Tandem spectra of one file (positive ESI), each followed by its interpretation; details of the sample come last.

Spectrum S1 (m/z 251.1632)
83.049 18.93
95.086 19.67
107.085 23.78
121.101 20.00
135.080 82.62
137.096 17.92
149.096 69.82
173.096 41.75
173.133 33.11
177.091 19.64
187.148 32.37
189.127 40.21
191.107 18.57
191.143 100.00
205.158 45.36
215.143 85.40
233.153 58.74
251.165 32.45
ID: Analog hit: 5-hydroxyculmorin | CC1(C)C(O)CCC2(C)C3C(O)CC2(C)C(O)C31 | [M+H-H2O]+ | delta +13.9793 | +O -H2. That gives C15H23O3+. Most simply CH2 oxidized to a carbonyl, position undetermined. The scaffold is a hypothesis. Elutes at 248 s.
Peaks:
- 83.049: C5H7O+
- 95.086: C7H11+
- 107.085: C8H11+
- 121.101: C9H13+
- 135.080: C9H11O+
- 137.096: C9H13O+
- 149.096: C10H13O+
- 173.096: C12H13O+ loss of C3H10O2
- 173.133: C13H17+ loss of C2H6O3
- 177.091: C11H13O2+ loss of C4H10O
- 189.127: C13H17O+ loss of C2H6O2
- 191.107: C12H15O2+ loss of C3H8O
- 191.143: C13H19O+ loss of C2H4O2
- 205.158: C14H21O+ loss of CH2O2
- 215.143: C15H19O+ loss of 2 H2O
- 233.153: C15H21O2+ loss of H2O
- 251.165: precursor

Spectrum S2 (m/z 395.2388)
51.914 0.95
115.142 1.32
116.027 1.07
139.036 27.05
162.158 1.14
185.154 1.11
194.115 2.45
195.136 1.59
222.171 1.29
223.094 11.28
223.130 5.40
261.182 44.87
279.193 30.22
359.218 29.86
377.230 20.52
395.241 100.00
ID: Likely formula C20H36O6 ([M+Na]+, ion C20H36NaO6+). Elutes at 249 s.
Peaks:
- 139.036: C5H8NaO3+
- 223.094: C10H16NaO4+
- 223.130: C11H20NaO3+
- 261.182: C15H26NaO2+
- 279.193: C15H28NaO3+
- 377.230: C20H34NaO5+ loss of H2O
- 395.241: precursor

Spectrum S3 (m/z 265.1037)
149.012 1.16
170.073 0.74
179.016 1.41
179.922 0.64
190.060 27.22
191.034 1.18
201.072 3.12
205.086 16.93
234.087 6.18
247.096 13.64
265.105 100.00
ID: Likely formula C12H18O5 ([M+Na]+, ion C12H18NaO5+). Elutes at 250 s.
Peaks:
- 190.060: C9H11NaO3+•
- 205.086: C12H13O3+ loss of H5NaO2
- 234.087: C11H15NaO4+•
- 265.105: precursor

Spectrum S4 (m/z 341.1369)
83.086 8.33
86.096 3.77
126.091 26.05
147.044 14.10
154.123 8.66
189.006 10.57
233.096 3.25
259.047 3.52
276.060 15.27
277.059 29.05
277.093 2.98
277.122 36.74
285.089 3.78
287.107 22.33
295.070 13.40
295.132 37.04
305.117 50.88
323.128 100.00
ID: Likely formula C20H20O5 ([M+H]+, ion C20H21O5+). Elutes at 259 s.
Ranked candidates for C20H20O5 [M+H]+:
- COc1cccc2c1C(c1ccc3c(c1)C(=O)CC(C)(O)C3)OC2O (0.24)
- not listed (0.76)
Peaks:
- 83.086: C6H11+
- 147.044: C9H7O2+
- 277.122: C19H17O2+ loss of CH2O2 + H2O
- 287.107: C20H15O2+ loss of 3 H2O
- 295.132: C19H19O3+ loss of CH2O2
- 305.117: C20H17O3+ loss of 2 H2O
- 323.128: C20H19O4+ loss of H2O

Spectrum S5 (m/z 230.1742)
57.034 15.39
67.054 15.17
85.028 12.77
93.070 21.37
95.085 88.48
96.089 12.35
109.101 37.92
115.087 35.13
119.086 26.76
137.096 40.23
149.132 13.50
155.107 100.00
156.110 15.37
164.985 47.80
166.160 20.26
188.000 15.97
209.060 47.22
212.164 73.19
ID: Composition C12H24NO3+; not identified further. Elutes at 270 s.
Peaks:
- 57.034: C3H5O+
- 67.054: C5H7+
- 85.028: C4H5O2+
- 93.070: C7H9+
- 95.085: C7H11+
- 109.101: C8H13+
- 119.086: C9H11+
- 137.096: C9H13O+ loss of C3H11NO2
- 149.132: C11H17+ loss of CH7NO3
- 155.107: C9H15O2+ loss of C3H9NO
- 166.160: C11H20N+ loss of CH2O2 + H2O
- 212.164: C12H22NO2+ loss of H2O

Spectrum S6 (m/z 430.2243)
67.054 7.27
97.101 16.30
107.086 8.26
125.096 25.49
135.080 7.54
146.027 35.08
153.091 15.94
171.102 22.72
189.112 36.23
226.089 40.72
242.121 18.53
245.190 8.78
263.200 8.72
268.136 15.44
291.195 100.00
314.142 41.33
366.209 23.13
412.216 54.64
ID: Likely formula C21H35NO6S ([M+H]+, ion C21H36NO6S+). Elutes at 271 s.
Peaks:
- 67.054: C5H7+
- 97.101: C7H13+
- 107.086: C8H11+
- 125.096: C8H13O+
- 135.080: C9H11O+
- 146.027: C5H8NO2S+
- 153.091: C9H13O2+
- 171.102: C9H15O3+
- 189.112: C9H17O4+
- 226.089: C11H16NO2S+
- 242.121: C12H20NO2S+
- 245.190: C17H25O+
- 263.200: C17H27O2+
- 268.136: C14H22NO2S+
- 291.195: C18H27O3+
- 314.142: C15H24NO4S+
- 366.209: C20H32NO3S+ loss of CH2O2 + H2O
- 412.216: C21H34NO5S+ loss of H2O

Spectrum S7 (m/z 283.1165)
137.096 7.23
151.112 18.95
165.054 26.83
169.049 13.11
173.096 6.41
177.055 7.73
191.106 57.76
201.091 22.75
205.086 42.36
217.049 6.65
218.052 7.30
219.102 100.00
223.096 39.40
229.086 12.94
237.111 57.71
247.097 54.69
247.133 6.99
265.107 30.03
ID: Likely formula C14H18O6 ([M+H]+, ion C14H19O6+). Elutes at 282 s.
Peaks:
- 137.096: C9H13O+
- 151.112: C10H15O+
- 165.054: C9H9O3+
- 169.049: C8H9O4+
- 173.096: C12H13O+
- 177.055: C10H9O3+
- 191.106: C12H15O2+ loss of C2H4O4
- 201.091: C13H13O2+ loss of CH6O4
- 205.086: C12H13O3+ loss of C2H6O3
- 217.049: C12H9O4+ loss of C2H10O2
- 219.102: C13H15O3+ loss of CH2O2 + H2O
- 223.096: C12H15O4+ loss of C2H4O2
- 229.086: C14H13O3+ loss of 3 H2O
- 237.111: C13H17O4+ loss of CH2O2
- 247.097: C14H15O4+ loss of 2 H2O
- 265.107: C14H17O5+ loss of H2O

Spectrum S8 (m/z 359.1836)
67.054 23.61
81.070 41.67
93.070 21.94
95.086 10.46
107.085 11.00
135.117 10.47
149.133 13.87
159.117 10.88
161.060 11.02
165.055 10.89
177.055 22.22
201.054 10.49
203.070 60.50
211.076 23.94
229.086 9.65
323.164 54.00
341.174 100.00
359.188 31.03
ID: Composition C21H27O5+; not identified further. Elutes at 300 s.
Peaks:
- 67.054: C5H7+
- 81.070: C6H9+
- 93.070: C7H9+
- 95.086: C7H11+
- 107.085: C8H11+
- 135.117: C10H15+
- 149.133: C11H17+
- 159.117: C12H15+
- 161.060: C10H9O2+
- 165.055: C9H9O3+
- 177.055: C10H9O3+
- 201.054: C12H9O3+
- 203.070: C12H11O3+
- 211.076: C14H11O2+
- 229.086: C14H13O3+
- 323.164: C21H23O3+ loss of 2 H2O
- 341.174: C21H25O4+ loss of H2O
- 359.188: precursor

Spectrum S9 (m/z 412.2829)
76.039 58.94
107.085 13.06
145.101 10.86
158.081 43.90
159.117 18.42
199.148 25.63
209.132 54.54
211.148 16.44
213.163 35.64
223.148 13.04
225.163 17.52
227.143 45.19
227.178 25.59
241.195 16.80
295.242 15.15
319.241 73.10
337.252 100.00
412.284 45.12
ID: Composition C26H38NO3+; not identified further. Class: Steroids and steroid derivatives. Possibly formed in the source. Elutes at 301 s.
Peaks:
- 76.039: C2H6NO2+
- 107.085: C8H11+
- 145.101: C11H13+
- 158.081: C7H12NO3+
- 159.117: C12H15+
- 199.148: C15H19+
- 209.132: C16H17+
- 211.148: C16H19+
- 213.163: C16H21+
- 223.148: C17H19+
- 225.163: C17H21+
- 227.143: C16H19O+
- 227.178: C17H23+
- 241.195: C18H25+
- 295.242: C22H31+
- 319.241: C24H31+ loss of C2H7NO3
- 337.252: C24H33O+ loss of C2H5NO2
- 412.284: precursor

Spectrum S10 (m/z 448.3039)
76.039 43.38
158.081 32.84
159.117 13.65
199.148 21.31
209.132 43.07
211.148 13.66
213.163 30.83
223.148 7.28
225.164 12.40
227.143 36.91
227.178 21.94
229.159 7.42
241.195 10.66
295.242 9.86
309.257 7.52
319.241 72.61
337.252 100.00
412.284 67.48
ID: [M+H-H2O]+, C26H43NO6, CC(CCC(=O)NCC(=O)O)C1CCC2C3C(O)CC4CC(O)CCC4(C)C3CC(O)C12C, glycocholic acid [level 2]. Class: Lipids and lipid-like molecules > Steroids and steroid derivatives. Elutes at 302 s.
Peaks:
- 76.039: C2H6NO2+
- 158.081: C7H12NO3+ (*C(C)CCC(=O)NCC(=O)O)
- 159.117: C12H15+
- 199.148: C15H19+
- 209.132: C16H17+
- 211.148: C16H19+
- 213.163: C16H21+
- 223.148: C17H19+
- 225.164: C17H21+
- 227.143: C16H19O+
- 227.178: C17H23+
- 229.159: C16H21O+
- 241.195: C18H25+
- 295.242: C22H31+
- 309.257: C23H33+
- 319.241: C24H31+
- 337.252: C24H33O+
- 412.284: C26H38NO3+ loss of 2 H2O

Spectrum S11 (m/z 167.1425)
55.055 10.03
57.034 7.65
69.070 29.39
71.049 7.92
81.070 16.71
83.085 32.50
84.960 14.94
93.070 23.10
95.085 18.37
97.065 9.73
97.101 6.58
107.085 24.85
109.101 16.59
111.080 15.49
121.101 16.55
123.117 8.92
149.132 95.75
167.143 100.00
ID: Composition C11H19O+; not identified further. Elutes at 302 s.
Peaks:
- 55.055: C4H7+
- 57.034: C3H5O+
- 69.070: C5H9+ loss of C6H10O
- 71.049: C4H7O+ loss of C7H12
- 81.070: C6H9+ loss of C5H10O
- 83.085: C6H11+ loss of C5H8O
- 93.070: C7H9+ loss of C4H10O
- 95.085: C7H11+ loss of C4H8O
- 97.065: C6H9O+ loss of C5H10
- 97.101: C7H13+ loss of C4H6O
- 107.085: C8H11+ loss of C3H8O
- 109.101: C8H13+ loss of C3H6O
- 111.080: C7H11O+ loss of C4H8
- 121.101: C9H13+ loss of C2H6O
- 123.117: C9H15+ loss of C2H4O
- 149.132: C11H17+ loss of H2O
- 167.143: precursor

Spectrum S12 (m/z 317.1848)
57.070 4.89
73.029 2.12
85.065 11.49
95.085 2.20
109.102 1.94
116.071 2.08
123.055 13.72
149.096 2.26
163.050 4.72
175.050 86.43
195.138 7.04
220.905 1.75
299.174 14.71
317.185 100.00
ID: Likely formula C18H24N2O3 ([M+H]+, ion C18H25N2O3+). Elutes at 305 s.
Peaks:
- 57.070: C4H9+
- 85.065: C5H9O+
- 123.055: C6H7N2O+
- 163.050: C8H7N2O2+
- 175.050: C9H7N2O2+
- 195.138: C12H19O2+
- 317.185: precursor

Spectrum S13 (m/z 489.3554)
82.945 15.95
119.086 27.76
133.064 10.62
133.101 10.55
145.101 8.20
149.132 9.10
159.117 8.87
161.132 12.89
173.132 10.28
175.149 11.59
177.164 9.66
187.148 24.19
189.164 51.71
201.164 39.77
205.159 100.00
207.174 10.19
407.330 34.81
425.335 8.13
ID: Composition C30H49O5+; not identified further. Class: Prenol lipids. Elutes at 314 s.
Peaks:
- 119.086: C9H11+
- 133.064: C9H9O+
- 133.101: C10H13+
- 145.101: C11H13+
- 149.132: C11H17+
- 159.117: C12H15+
- 161.132: C12H17+
- 173.132: C13H17+
- 175.149: C13H19+
- 177.164: C13H21+
- 187.148: C14H19+
- 189.164: C14H21+
- 201.164: C15H21+
- 205.159: C14H21O+
- 207.174: C14H23O+
- 407.330: C29H43O+ loss of CH6O4

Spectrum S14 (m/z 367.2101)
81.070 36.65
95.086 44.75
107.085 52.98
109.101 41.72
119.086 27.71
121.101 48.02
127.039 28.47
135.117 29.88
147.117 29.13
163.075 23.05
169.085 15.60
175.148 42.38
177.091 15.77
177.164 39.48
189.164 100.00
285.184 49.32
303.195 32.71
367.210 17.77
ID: Composition C20H31O6+; not identified further. Elutes at 320 s.
Peaks:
- 81.070: C6H9+
- 95.086: C7H11+
- 107.085: C8H11+
- 109.101: C8H13+
- 119.086: C9H11+
- 121.101: C9H13+
- 127.039: C6H7O3+
- 135.117: C10H15+
- 147.117: C11H15+
- 163.075: C10H11O2+
- 169.085: C9H13O3+
- 175.148: C13H19+
- 177.091: C11H13O2+
- 177.164: C13H21+
- 189.164: C14H21+
- 285.184: C19H25O2+ loss of CH6O4
- 303.195: C19H27O3+ loss of CH2O2 + H2O
- 367.210: precursor

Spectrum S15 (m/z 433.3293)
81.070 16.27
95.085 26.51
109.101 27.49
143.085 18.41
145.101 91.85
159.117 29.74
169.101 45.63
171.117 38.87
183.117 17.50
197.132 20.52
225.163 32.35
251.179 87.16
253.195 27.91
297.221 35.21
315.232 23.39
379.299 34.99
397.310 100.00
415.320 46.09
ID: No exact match. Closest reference: a known compound, CC(CO)C(O)CCC(C)C1CCC2C3C(O)CC4CC(O)CCC4(C)C3CC(O)C12C ([M+H-H2O]+ 435.3469), shifted by -2.0157 (-H2). That gives C27H45O4+. Treat the relationship as a lead only. Elutes at 320 s.
Peaks:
- 109.101: C8H13+
- 143.085: C11H11+
- 145.101: C11H13+
- 159.117: C12H15+
- 169.101: C13H13+
- 171.117: C13H15+
- 183.117: C14H15+
- 197.132: C15H17+
- 225.163: C17H21+
- 379.299: C27H39O+ loss of 3 H2O
- 397.310: C27H41O2+ loss of 2 H2O

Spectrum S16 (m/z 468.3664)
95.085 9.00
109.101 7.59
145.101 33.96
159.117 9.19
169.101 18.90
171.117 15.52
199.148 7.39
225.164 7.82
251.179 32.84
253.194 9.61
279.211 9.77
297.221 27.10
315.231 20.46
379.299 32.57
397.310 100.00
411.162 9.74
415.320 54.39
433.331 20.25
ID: Likely formula C27H46O5 ([M+NH4]+, ion C27H50NO5+). Class: Steroids and steroid derivatives. Elutes at 320 s.
Peaks:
- 95.085: C7H11+
- 109.101: C8H13+
- 145.101: C11H13+
- 159.117: C12H15+
- 169.101: C13H13+
- 171.117: C13H15+
- 199.148: C15H19+
- 225.164: C17H21+
- 251.179: C19H23+
- 253.194: C19H25+
- 379.299: C27H39O+ loss of H11NO4
- 397.310: C27H41O2+ loss of H9NO3
- 415.320: C27H43O3+ loss of 2 H2O + NH3
- 433.331: C27H45O4+ loss of H2O + NH3

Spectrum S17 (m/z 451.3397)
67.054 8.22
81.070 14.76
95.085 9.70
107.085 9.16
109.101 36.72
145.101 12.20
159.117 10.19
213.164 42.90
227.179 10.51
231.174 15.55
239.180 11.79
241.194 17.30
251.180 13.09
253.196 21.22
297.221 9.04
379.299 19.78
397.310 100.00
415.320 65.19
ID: Likely formula C27H46O5 ([M+H]+, ion C27H47O5+). Class: Steroids and steroid derivatives. Elutes at 321 s.
Peaks:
- 67.054: C5H7+
- 81.070: C6H9+
- 95.085: C7H11+
- 107.085: C8H11+
- 109.101: C8H13+
- 145.101: C11H13+
- 159.117: C12H15+
- 213.164: C16H21+
- 227.179: C17H23+
- 231.174: C16H23O+
- 239.180: C18H23+
- 241.194: C18H25+
- 379.299: C27H39O+ loss of H8O4
- 397.310: C27H41O2+ loss of 3 H2O
- 415.320: C27H43O3+ loss of 2 H2O

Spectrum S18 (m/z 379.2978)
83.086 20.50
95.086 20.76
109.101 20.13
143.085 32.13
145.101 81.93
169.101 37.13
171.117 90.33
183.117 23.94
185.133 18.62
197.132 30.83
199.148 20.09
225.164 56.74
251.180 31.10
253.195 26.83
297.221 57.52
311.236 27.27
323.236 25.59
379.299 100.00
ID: Composition C27H39O+; not identified further. Class: Steroids and steroid derivatives. Elutes at 323 s.
Peaks:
- 83.086: C6H11+
- 95.086: C7H11+
- 109.101: C8H13+
- 143.085: C11H11+
- 145.101: C11H13+
- 169.101: C13H13+
- 171.117: C13H15+
- 183.117: C14H15+
- 185.133: C14H17+
- 197.132: C15H17+
- 199.148: C15H19+
- 225.164: C17H21+
- 251.180: C19H23+
- 253.195: C19H25+
- 297.221: C21H29O+ loss of C6H10
- 311.236: C22H31O+ loss of C5H8
- 323.236: C23H31O+ loss of C4H8
- 379.299: precursor

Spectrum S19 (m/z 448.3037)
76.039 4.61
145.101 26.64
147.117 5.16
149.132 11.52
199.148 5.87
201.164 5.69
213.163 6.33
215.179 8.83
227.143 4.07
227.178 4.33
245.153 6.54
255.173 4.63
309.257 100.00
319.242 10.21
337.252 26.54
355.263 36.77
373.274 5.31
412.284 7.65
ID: Composition C26H42NO5+; not identified further. Class: Steroids and steroid derivatives. Elutes at 325 s.
Peaks:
- 76.039: C2H6NO2+
- 145.101: C11H13+
- 147.117: C11H15+
- 149.132: C11H17+
- 199.148: C15H19+
- 201.164: C15H21+
- 213.163: C16H21+
- 215.179: C16H23+
- 227.143: C16H19O+
- 245.153: C16H21O2+
- 255.173: C18H23O+
- 309.257: C23H33+
- 319.242: C24H31+
- 337.252: C24H33O+
- 355.263: C24H35O2+ loss of C2H7NO3
- 373.274: C24H37O3+ loss of C2H5NO2
- 412.284: C26H38NO3+ loss of 2 H2O

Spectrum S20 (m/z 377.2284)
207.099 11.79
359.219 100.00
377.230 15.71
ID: Likely formula C20H34O5 ([M+Na]+, ion C20H34NaO5+). Elutes at 332 s.
Peaks:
- 207.099: C10H16NaO3+
- 359.219: C20H32NaO4+ loss of H2O
- 377.230: precursor

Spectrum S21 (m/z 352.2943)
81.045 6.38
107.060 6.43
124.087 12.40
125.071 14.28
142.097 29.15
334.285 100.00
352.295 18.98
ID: Likely formula C20H37N3O2 ([M+H]+, ion C20H38N3O2+). Class: Fatty Acyls. Elutes at 335 s.
Ranked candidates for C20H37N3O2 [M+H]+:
- CCCCCCCCCCCCCC(=O)NC(CO)Cc1cnc[nH]1 (in silico) (0.21)
- not listed (0.79)
Peaks:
- 81.045: C4H5N2+
- 107.060: C6H7N2+
- 124.087: C6H10N3+
- 125.071: C6H9N2O+
- 142.097: C6H12N3O+
- 334.285: C20H36N3O+ loss of H2O
- 352.295: precursor

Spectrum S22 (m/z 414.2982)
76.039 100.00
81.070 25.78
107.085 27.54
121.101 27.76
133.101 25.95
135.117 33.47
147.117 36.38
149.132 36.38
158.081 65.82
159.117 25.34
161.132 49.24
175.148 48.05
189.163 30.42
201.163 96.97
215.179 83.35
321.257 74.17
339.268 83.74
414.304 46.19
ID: Composition C26H40NO3+; not identified further. Class: Steroids and steroid derivatives. Elutes at 342 s.
Peaks:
- 76.039: C2H6NO2+
- 81.070: C6H9+
- 107.085: C8H11+
- 121.101: C9H13+
- 133.101: C10H13+
- 135.117: C10H15+
- 147.117: C11H15+
- 149.132: C11H17+
- 158.081: C7H12NO3+
- 159.117: C12H15+
- 161.132: C12H17+
- 175.148: C13H19+
- 189.163: C14H21+
- 201.163: C15H21+
- 215.179: C16H23+
- 321.257: C24H33+ loss of C2H7NO3
- 339.268: C24H35O+ loss of C2H5NO2
- 414.304: precursor

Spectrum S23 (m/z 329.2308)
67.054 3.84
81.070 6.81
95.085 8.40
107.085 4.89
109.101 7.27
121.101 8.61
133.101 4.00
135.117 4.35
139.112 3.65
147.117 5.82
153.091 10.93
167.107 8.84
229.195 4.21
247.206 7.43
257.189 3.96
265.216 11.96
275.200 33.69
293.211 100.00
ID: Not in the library, but it fragments like 3a-7,12-diketo-cholanic-acid (CC(CCC(=O)O)C1CCC2C3C(=O)CC4CC(O)CCC4(C)C3CC(=O)C12C) offset by -76.0313 = -C6H4. Formula C18H32O5, [M+H]+. The formula is firmer than the structure. Elutes at 347 s.
Peaks:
- 67.054: C5H7+
- 81.070: C6H9+
- 95.085: C7H11+
- 107.085: C8H11+
- 109.101: C8H13+
- 121.101: C9H13+
- 133.101: C10H13+
- 135.117: C10H15+
- 139.112: C9H15O+
- 147.117: C11H15+
- 167.107: C10H15O2+
- 229.195: C17H25+
- 247.206: C17H27O+ loss of CH6O4
- 257.189: C18H25O+ loss of H8O4
- 265.216: C17H29O2+ loss of CH2O2 + H2O
- 275.200: C18H27O2+ loss of 3 H2O
- 293.211: C18H29O3+ loss of 2 H2O

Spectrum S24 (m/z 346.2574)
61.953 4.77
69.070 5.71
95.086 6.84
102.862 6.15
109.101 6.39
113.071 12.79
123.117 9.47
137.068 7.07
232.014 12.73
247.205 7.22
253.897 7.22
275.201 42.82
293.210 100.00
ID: Composition C18H36NO5+; not identified further. Elutes at 348 s.
Peaks:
- 69.070: C5H9+
- 95.086: C7H11+
- 109.101: C8H13+
- 123.117: C9H15+
- 247.205: C17H27O+ loss of CH9NO4
- 275.201: C18H27O2+ loss of H9NO3
- 293.210: C18H29O3+ loss of 2 H2O + NH3

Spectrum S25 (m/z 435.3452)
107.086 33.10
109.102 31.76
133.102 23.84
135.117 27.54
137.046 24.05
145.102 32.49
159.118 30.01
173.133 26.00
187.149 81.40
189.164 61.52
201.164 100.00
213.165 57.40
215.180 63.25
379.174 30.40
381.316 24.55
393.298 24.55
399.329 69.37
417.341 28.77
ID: Composition C27H47O4+; not identified further. Class: Steroids and steroid derivatives. Elutes at 349 s.
Ranked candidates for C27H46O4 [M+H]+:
- 3alpha,7alpha,12alpha-trihydroxy-5beta-cholestan-26-al, CC(C=O)CCCC(C)C1CCC2C3C(O)CC4CC(O)CCC4(C)C3CC(O)C12C (0.06)
- 3beta,7beta-Dihydroxy-5beta-cholestan-26-oic acid, CC(CCCC(C)C1CCC2C3C(O)CC4CC(O)CCC4(C)C3CCC12C)C(=O)O (0.06)
- 3alpha,7alpha,24-trihydroxy-5beta-cholestan-26-al, CC(C=O)C(O)CCC(C)C1CCC2C3C(O)CC4CC(O)CCC4(C)C3CCC12C (0.03)
- not listed (0.85)
Peaks:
- 107.086: C8H11+
- 109.102: C8H13+
- 133.102: C10H13+
- 135.117: C10H15+
- 145.102: C11H13+
- 159.118: C12H15+
- 173.133: C13H17+
- 189.164: C14H21+
- 201.164: C15H21+
- 213.165: C16H21+
- 381.316: C27H41O+ loss of 3 H2O

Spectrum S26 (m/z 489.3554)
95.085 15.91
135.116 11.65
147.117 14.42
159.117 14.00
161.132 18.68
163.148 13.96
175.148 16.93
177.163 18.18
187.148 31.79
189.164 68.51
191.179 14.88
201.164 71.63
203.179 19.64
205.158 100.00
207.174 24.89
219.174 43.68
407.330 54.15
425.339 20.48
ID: C30H48O5, [M+H]+: euscaphic acid or an isomer (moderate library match). CC12CCC3C(C)(C)C(O)C(O)CC3(C)C1CC=C1C3C(C(=O)O)(CCC(C)C3(C)O)CCC12C The isomer uncaric acid (CC1CCC2(C(=O)O)CCC3(C)C(=CCC4C5(C)CCC(O)C(C)(C)C5C(O)CC43C)C2C1(C)O) fits about as well. Compound class: Lipids and lipid-like molecules / Prenol lipids. Elutes at 350 s.
Peaks:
- 135.116: C10H15+
- 147.117: C11H15+
- 159.117: C12H15+
- 161.132: C12H17+
- 175.148: C13H19+
- 177.163: C13H21+
- 187.148: C14H19+
- 189.164: C14H21+
- 191.179: C14H23+
- 201.164: C15H21+
- 205.158: C14H21O+
- 207.174: C14H23O+
- 219.174: C15H23O+
- 407.330: C29H43O+ loss of CH6O4

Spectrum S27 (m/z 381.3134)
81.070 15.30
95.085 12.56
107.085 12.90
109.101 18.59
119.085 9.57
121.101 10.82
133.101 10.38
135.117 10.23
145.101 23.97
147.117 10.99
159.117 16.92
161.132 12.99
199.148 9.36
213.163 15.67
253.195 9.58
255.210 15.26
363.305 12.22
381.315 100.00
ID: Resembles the [M+H-H2O]+ spectrum of 22R-hydroxycholesterol (LMST01010086) (CC(C)CCC(O)C(C)C1CCC2C3CC=C4CC(O)CCC4(C)C3CCC12C, m/z 385.3465); the precursor differs by -H4. Ion formula C27H41O+. The link is tentative. Elutes at 351 s.
Peaks:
- 81.070: C6H9+
- 95.085: C7H11+
- 107.085: C8H11+
- 109.101: C8H13+
- 119.085: C9H11+
- 121.101: C9H13+
- 133.101: C10H13+
- 135.117: C10H15+
- 145.101: C11H13+
- 147.117: C11H15+
- 159.117: C12H15+
- 161.132: C12H17+
- 199.148: C15H19+
- 213.163: C16H21+
- 253.195: C19H25+
- 255.210: C19H27+
- 363.305: C27H39+ loss of H2O
- 381.315: precursor

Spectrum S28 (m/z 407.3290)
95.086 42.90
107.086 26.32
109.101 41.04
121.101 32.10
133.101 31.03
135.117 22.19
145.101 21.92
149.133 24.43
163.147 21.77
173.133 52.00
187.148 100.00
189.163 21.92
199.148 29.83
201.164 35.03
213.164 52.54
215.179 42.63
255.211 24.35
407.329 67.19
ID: Composition C29H43O+; not identified further. Class: Prenol lipids. Co-elutes with S26, which gives this ion as a fragment: possibly formed in the source. Elutes at 354 s.
Peaks:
- 95.086: C7H11+
- 107.086: C8H11+
- 109.101: C8H13+
- 121.101: C9H13+
- 133.101: C10H13+
- 135.117: C10H15+
- 145.101: C11H13+
- 149.133: C11H17+
- 163.147: C12H19+
- 173.133: C13H17+
- 187.148: C14H19+
- 189.163: C14H21+
- 199.148: C15H19+
- 201.164: C15H21+
- 213.164: C16H21+
- 215.179: C16H23+
- 255.211: C19H27+
- 407.329: precursor

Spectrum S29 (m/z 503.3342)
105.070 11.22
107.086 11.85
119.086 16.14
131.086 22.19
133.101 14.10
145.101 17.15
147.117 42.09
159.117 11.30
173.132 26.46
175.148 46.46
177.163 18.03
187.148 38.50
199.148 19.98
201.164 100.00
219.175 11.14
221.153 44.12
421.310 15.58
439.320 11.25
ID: ilexgeninA, C30H46O6, [M+H]+, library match (level 2). SMILES CC1CCC2(C(=O)O)CCC3(C)C(=CCC4C5(C)CCC(O)C(C)(C(=O)O)C5CCC43C)C2C1(C)O. Compound class: Lipids and lipid-like molecules > Prenol lipids. Elutes at 359 s.
Peaks:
- 105.070: C8H9+
- 107.086: C8H11+
- 119.086: C9H11+
- 131.086: C10H11+
- 133.101: C10H13+
- 145.101: C11H13+
- 147.117: C11H15+
- 159.117: C12H15+
- 173.132: C13H17+
- 175.148: C13H19+
- 177.163: C13H21+
- 187.148: C14H19+
- 199.148: C15H19+
- 201.164: C15H21+
- 219.175: C15H23O+
- 221.153: C14H21O2+
- 421.310: C29H41O2+ loss of CH6O4
- 439.320: C29H43O3+ loss of CH2O2 + H2O

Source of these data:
Organism or sample type: Hylobates lar
Instrument: Q Exactive
Study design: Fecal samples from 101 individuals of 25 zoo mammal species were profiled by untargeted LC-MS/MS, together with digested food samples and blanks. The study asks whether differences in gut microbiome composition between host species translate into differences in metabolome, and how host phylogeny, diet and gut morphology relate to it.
Extract: 50% methanol
Material: feces
Method: LC-MS/MS, Q Exactive, DDA
Project: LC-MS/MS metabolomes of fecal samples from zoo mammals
